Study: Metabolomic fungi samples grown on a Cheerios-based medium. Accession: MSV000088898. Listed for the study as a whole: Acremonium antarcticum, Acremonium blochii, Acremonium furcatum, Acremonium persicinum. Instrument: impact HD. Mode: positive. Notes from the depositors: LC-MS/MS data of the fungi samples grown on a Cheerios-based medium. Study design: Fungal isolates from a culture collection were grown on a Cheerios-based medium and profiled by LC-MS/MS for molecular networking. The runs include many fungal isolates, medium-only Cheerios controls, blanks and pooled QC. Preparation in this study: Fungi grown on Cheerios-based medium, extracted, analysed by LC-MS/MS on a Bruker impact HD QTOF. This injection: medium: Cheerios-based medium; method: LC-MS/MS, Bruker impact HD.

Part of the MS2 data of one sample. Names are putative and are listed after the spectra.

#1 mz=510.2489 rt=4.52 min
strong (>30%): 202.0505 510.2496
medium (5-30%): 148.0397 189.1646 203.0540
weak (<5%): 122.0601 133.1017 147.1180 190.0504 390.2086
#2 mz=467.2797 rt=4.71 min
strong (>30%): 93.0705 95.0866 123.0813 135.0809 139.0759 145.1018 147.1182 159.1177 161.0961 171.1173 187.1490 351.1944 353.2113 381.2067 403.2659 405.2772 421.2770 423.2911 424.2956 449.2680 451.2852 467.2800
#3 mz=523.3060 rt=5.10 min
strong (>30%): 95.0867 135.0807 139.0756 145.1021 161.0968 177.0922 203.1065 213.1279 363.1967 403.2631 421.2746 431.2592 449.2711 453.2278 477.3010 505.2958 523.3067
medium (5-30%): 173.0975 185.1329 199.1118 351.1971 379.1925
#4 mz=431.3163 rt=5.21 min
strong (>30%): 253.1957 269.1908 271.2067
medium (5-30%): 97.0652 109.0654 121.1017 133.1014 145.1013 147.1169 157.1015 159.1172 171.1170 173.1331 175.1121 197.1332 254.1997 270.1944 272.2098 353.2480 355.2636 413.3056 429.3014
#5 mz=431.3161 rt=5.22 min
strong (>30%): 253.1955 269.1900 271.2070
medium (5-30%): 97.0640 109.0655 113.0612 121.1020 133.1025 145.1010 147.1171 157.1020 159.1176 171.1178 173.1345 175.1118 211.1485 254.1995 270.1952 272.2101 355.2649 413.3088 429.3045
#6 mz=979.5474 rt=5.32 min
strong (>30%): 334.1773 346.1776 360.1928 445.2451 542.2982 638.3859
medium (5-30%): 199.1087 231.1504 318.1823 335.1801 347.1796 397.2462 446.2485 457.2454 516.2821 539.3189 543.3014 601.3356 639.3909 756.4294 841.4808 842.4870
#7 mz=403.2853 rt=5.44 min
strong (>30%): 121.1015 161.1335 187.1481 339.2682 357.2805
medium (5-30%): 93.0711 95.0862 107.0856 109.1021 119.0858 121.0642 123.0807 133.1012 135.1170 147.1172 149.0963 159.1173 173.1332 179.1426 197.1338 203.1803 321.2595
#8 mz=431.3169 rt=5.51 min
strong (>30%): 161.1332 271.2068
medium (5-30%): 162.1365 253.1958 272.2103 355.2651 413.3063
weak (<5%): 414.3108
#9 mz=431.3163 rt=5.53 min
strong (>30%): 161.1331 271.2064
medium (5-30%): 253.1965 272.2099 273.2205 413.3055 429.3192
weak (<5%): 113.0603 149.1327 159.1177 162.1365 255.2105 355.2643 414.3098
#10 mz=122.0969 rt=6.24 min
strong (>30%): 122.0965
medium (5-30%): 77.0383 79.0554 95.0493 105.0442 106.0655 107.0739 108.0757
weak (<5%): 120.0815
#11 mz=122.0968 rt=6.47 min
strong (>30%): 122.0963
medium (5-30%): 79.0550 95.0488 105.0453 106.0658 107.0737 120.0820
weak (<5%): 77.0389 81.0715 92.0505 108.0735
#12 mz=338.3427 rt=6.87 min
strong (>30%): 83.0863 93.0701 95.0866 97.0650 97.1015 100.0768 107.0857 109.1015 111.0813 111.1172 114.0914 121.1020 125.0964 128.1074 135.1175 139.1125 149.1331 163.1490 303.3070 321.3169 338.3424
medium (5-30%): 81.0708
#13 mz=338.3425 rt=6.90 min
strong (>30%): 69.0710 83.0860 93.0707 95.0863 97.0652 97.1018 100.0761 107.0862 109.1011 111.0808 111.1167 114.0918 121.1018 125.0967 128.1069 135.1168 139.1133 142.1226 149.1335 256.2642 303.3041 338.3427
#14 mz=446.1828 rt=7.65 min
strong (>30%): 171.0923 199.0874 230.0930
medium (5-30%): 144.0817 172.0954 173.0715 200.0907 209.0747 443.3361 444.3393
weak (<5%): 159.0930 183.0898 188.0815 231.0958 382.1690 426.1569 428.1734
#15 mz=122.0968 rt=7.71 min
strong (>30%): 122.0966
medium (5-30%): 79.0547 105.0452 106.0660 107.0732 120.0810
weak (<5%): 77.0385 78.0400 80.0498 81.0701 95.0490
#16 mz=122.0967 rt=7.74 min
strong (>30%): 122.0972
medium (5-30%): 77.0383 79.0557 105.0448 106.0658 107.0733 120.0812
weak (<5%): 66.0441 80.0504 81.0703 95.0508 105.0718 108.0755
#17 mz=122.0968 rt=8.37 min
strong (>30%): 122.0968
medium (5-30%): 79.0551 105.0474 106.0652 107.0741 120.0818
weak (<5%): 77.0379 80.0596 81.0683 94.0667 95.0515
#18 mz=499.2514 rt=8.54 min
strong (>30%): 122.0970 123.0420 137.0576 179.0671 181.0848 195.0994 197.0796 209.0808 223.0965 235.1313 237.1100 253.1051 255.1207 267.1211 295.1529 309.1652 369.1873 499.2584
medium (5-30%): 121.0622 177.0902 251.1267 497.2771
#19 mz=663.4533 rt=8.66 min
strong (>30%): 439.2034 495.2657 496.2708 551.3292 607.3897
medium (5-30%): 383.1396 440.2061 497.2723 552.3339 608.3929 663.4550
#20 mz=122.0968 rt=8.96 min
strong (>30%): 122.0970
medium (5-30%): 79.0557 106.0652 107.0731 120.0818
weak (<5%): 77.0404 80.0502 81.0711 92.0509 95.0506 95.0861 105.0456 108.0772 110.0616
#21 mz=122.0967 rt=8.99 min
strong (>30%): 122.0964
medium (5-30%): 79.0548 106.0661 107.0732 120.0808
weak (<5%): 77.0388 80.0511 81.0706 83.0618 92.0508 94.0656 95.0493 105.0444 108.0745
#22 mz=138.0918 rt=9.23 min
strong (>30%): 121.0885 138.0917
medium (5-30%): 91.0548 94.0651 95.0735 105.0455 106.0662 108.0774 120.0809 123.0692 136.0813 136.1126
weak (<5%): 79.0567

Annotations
1 (510.2489): Composition C29H36NO7+; not identified further. Class: Steroids and steroid derivatives. (p = 1.00).
Fragment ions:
  133.1017 C10H13+
  148.0397 C8H6NO2+
  189.1646 C14H21+
  202.0505 C11H8NO3+
  510.2496 precursor
2 (467.2797): Ion formula probably C29H39O5+. (p = 0.90).
Fragment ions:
  93.0705 C7H9+
  95.0866 C7H11+
  135.0809 C9H11O+
  139.0759 C8H11O2+
  145.1018 C11H13+
  147.1182 C11H15+
  159.1177 C12H15+
  161.0961 C11H13O+
  171.1173 C13H15+
  187.1490 C14H19+
  353.2113 C23H29O3+
  381.2067 C24H29O4+
  403.2659 C28H35O2+
  421.2770 C28H37O3+
  423.2911 C28H39O3+
  467.2800 precursor
3 (523.3060): Composition C32H43O6+; not identified further. (p = 0.98).
Fragment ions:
  95.0867 C7H11+
  135.0807 C9H11O+
  139.0756 C8H11O2+
  145.1021 C11H13+
  161.0968 C11H13O+
  173.0975 C12H13O+
  177.0922 C11H13O2+
  185.1329 C14H17+
  199.1118 C14H15O+
  203.1065 C13H15O2+
  213.1279 C15H17O+
  351.1971 C23H27O3+
  363.1967 C24H27O3+
  379.1925 C24H27O4+
  403.2631 C28H35O2+
  421.2746 C28H37O3+
  431.2592 C29H35O3+
  449.2711 C29H37O4+
  453.2278 C27H33O6+
  477.3010 C31H41O4+
  505.2958 C32H41O5+
  523.3067 precursor
4 (431.3163): Level 3: related to the [M+H]+ ion of diosgenin, CC1CCC2(OC1)OC1CC3C4CC=C5CC(O)CCC5(C)C4CCC3(C)C1C2C, with +O (+15.9949 Da). (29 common, 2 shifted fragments) Formula C27H42O4, [M+H]+. Likely change: an extra oxygen (hydroxylated or oxidized form). The formula is firmer than the structure.
Fragment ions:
  97.0652 C6H9O+
  109.0654 C7H9O+
  121.1017 C9H13+
  133.1014 C10H13+
  145.1013 C11H13+
  147.1169 C11H15+
  157.1015 C12H13+
  159.1172 C12H15+
  171.1170 C13H15+
  173.1331 C13H17+
  175.1121 C12H15O+
  197.1332 C15H17+
  253.1957 C19H25+
  269.1908 C19H25O+
  271.2067 C19H27O+
5 (431.3161): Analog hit: diosgenin | CC1CCC2(OC1)OC1CC3C4CC=C5CC(O)CCC5(C)C4CCC3(C)C1C2C | [M+H]+ | delta +15.9949 | +O. (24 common, 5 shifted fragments) Likely C27H42O4, observed as [M+H]+. The link is tentative.
Fragment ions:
  109.0655 C7H9O+
  121.1020 C9H13+
  133.1025 C10H13+
  145.1010 C11H13+
  147.1171 C11H15+
  157.1020 C12H13+
  159.1176 C12H15+
  171.1178 C13H15+
  175.1118 C12H15O+
  211.1485 C16H19+
  253.1955 C19H25+
  269.1900 C19H25O+
  271.2070 C19H27O+
6 (979.5474): No annotation.
7 (403.2853): Ion C25H39O4+, likely [M+H]+ of C25H38O4; structure open. (p = 0.82).
Fragment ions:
  93.0711 C7H9+
  95.0862 C7H11+
  107.0856 C8H11+
  109.1021 C8H13+
  119.0858 C9H11+
  121.0642 C8H9O+
  121.1015 C9H13+
  133.1012 C10H13+
  135.1170 C10H15+
  147.1172 C11H15+
  149.0963 C10H13O+
  159.1173 C12H15+
  161.1335 C12H17+
  173.1332 C13H17+
  187.1481 C14H19+
  197.1338 C15H17+
  203.1803 C15H23+
  321.2595 C24H33+
  339.2682 C24H35O+
  357.2805 C24H37O2+
8 (431.3169): Composition C27H43O4+; not identified further. Class: Steroids and steroid derivatives.
Fragment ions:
  161.1332 C12H17+
  253.1958 C19H25+
  271.2068 C19H27O+
  355.2651 C24H35O2+
  413.3063 C27H41O3+
9 (431.3163): Composition C27H43O4+; not identified further. Class: Steroids and steroid derivatives.
Fragment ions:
  161.1331 C12H17+
  253.1965 C19H25+
  271.2064 C19H27O+
  355.2643 C24H35O2+
  413.3055 C27H41O3+
10 (122.0969): Ion C8H12N+, likely [M+H]+ of C8H11N; structure open. Class: Pyridines and derivatives. (p = 1.00).
Ranked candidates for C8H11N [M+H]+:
  2,4,6-Trimethylpyridine, Cc1cc(C)nc(C)c1, p=0.38
  2,3,6-trimethylpyridine, Cc1ccc(C)c(C)n1, p=0.04
  not listed, p=0.58
Fragment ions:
  77.0383 C6H5+
  79.0554 C6H7+
  106.0655 C7H8N+
  107.0739 C7H9N+•
  122.0965 precursor
11 (122.0968): Ion C8H12N+, likely [M+H]+ of C8H11N; structure open. Class: Pyridines and derivatives. (p = 1.00).
Ranked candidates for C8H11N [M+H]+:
  2,4,6-Trimethylpyridine, Cc1cc(C)nc(C)c1, p=0.38
  2,3,6-trimethylpyridine, Cc1ccc(C)c(C)n1, p=0.04
  not listed, p=0.58
Fragment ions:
  77.0389 C6H5+
  79.0550 C6H7+
  92.0505 C6H6N+
  106.0658 C7H8N+
  107.0737 C7H9N+•
  122.0963 precursor
12 (338.3427): Composition C22H44NO+; not identified further. Class: Fatty Acyls.
Fragment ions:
  81.0708 C6H9+
  83.0863 C6H11+
  93.0701 C7H9+
  95.0866 C7H11+
  97.0650 C6H9O+
  97.1015 C7H13+
  100.0768 C5H10NO+
  107.0857 C8H11+
  109.1015 C8H13+
  111.0813 C7H11O+
  111.1172 C8H15+
  114.0914 C6H12NO+
  121.1020 C9H13+
  125.0964 C8H13O+
  128.1074 C7H14NO+
  135.1175 C10H15+
  139.1125 C9H15O+
  149.1331 C11H17+
  163.1490 C12H19+
  303.3070 C22H39+
  321.3169 C22H41O+
  338.3424 precursor
13 (338.3425): Composition C22H44NO+; not identified further. Class: Fatty Acyls.
Fragment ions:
  69.0710 C5H9+
  83.0860 C6H11+
  93.0707 C7H9+
  95.0863 C7H11+
  97.0652 C6H9O+
  97.1018 C7H13+
  100.0761 C5H10NO+
  107.0862 C8H11+
  109.1011 C8H13+
  111.0808 C7H11O+
  111.1167 C8H15+
  114.0918 C6H12NO+
  121.1018 C9H13+
  125.0967 C8H13O+
  128.1069 C7H14NO+
  135.1168 C10H15+
  142.1226 C8H16NO+
  149.1335 C11H17+
  256.2642 C16H34NO+
  338.3427 precursor
14 (446.1828): Ion C24H24N5O4+, likely [M+H]+ of C24H23N5O4; structure open. Class: Diazanaphthalenes.
Ranked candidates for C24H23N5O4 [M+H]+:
  Fumiquinazoline a, CC1NC2N(C1=O)c1ccccc1C2(O)CC1C(O)=NC(C)c2nc3ccccc3c(=O)n21, p=0.30
  not listed, p=0.70
Fragment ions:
  144.0817 C10H10N+
  171.0923 C11H11N2+
  173.0715 C10H9N2O+
  199.0874 C12H11N2O+
  230.0930 C12H12N3O2+
  428.1734 C24H22N5O3+
15 (122.0968): Composition C8H12N+; not identified further. (p = 0.92).
Fragment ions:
  77.0385 C6H5+
  79.0547 C6H7+
  80.0498 C5H6N+
  81.0701 C6H9+
  106.0660 C7H8N+
  107.0732 C7H9N+•
  122.0966 precursor
16 (122.0967): Ion C8H12N+, likely [M+H]+ of C8H11N; structure open. Class: Pyridines and derivatives.
Ranked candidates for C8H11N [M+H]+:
  2,4,6-Trimethylpyridine, Cc1cc(C)nc(C)c1, p=0.38
  2,3,6-trimethylpyridine, Cc1ccc(C)c(C)n1, p=0.04
  not listed, p=0.58
Fragment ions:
  77.0383 C6H5+
  80.0504 C5H6N+
  81.0703 C6H9+
  106.0658 C7H8N+
  107.0733 C7H9N+•
  122.0972 precursor
17 (122.0968): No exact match. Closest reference: 3,5-Dimethylpyridine, Cc1cncc(C)c1 ([M+H]+ 108.0808), shifted by +14.0157 (+CH2). (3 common, 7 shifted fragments) Likely C8H11N, observed as [M+H]+. Suggests one more CH2 (methylated form or homolog). The scaffold is a hypothesis.
Fragment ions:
  77.0379 C6H5+
  79.0551 C6H7+
  106.0652 C7H8N+
  107.0741 C7H9N+•
  122.0968 precursor
18 (499.2514): No annotation.
19 (663.4533): [M+H]+ of Tris(2,4-di-tert-butylphenyl)phosphate (C42H63O4P); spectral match. C(C)(C)(C)c1ccc(OP(=O)(Oc2ccc(C(C)(C)C)cc2C(C)(C)C)Oc2ccc(C(C)(C)C)cc2C(C)(C)C)c(C(C)(C)C)c1. Belongs to Organic acids and derivatives > Organic phosphoric acids and derivatives.
Fragment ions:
  439.2034 C26H32O4P+
  495.2657 C30H40O4P+
  551.3292 C34H48O4P+
  663.4550 precursor
20 (122.0968): Ion C8H12N+, likely [M+H]+ of C8H11N; structure open. Class: Pyridines and derivatives.
Ranked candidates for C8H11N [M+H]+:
  2,4,6-Trimethylpyridine, Cc1cc(C)nc(C)c1, p=0.38
  2,3,6-trimethylpyridine, Cc1ccc(C)c(C)n1, p=0.04
  not listed, p=0.58
Fragment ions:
  80.0502 C5H6N+
  81.0711 C6H9+
  95.0861 C7H11+
  106.0652 C7H8N+
  107.0731 C7H9N+•
  122.0970 precursor
21 (122.0967): Composition C8H12N+; not identified further. Class: Pyridines and derivatives. (p = 1.00).
Fragment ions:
  77.0388 C6H5+
  79.0548 C6H7+
  81.0706 C6H9+
  94.0656 C6H8N+
  106.0661 C7H8N+
  107.0732 C7H9N+•
  122.0964 precursor
22 (138.0918): Ion C8H12NO+, likely [M+H]+ of C8H11NO; structure open.
Fragment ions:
  91.0548 C7H7+
  94.0651 C6H8N+
  106.0662 C7H8N+
  120.0809 C8H10N+
  121.0885 C8H11N+•
  138.0917 precursor
